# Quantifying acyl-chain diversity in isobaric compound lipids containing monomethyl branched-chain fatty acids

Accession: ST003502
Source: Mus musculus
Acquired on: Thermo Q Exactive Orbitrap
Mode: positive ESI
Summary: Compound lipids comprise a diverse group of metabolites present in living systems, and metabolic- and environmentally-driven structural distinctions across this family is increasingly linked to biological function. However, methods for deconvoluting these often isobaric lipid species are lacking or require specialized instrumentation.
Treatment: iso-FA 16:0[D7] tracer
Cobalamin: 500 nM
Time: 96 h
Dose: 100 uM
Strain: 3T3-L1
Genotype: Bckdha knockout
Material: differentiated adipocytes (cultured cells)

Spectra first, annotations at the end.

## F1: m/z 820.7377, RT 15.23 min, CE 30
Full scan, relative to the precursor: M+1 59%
67.0541; 628 <C5H7+> | 81.0697; 784 <C6H9+> | 83.0853; 923 <C6H11+> | 92.0100; 610 | 95.0854; 999 <C7H11+> | 508.6687; 580 | 549.4860; 941 <C35H65O4+> | 772.1823; 599
## F2: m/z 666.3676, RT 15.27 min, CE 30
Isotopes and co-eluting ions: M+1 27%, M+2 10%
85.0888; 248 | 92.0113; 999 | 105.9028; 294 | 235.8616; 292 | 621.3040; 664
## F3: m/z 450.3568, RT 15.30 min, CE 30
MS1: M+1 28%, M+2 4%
60.0808; 999 <C3H10N+> | 149.0230; 81 <C8H5O3+>
## F4: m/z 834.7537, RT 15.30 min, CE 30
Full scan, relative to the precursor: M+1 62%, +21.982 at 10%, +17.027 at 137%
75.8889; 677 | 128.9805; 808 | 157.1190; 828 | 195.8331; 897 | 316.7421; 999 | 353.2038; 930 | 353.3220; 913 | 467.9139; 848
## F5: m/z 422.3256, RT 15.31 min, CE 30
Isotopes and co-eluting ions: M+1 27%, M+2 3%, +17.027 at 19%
57.0700; 102 <C4H9+> | 71.0853; 170 <C5H11+> | 149.0230; 999 <C8H5O3+> | 167.0337; 131 <C8H7O4+> | 180.1485; 21 | 359.8001; 25 | 408.9392; 21

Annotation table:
F1 (820.7377): Best ion formula, uncertain: C51H98NO6+.
F2 (666.3676): Unassigned.
F3 (450.3568): Composition C27H48NO4+; not identified further. Confidence 0.97.
F4 (834.7537): Unknown.
F5 (422.3256): C25H44NO4+; most likely C25H40O4 as [M+NH4]+. No structure assigned. Class: Benzene and substituted derivatives. Confidence 0.94.
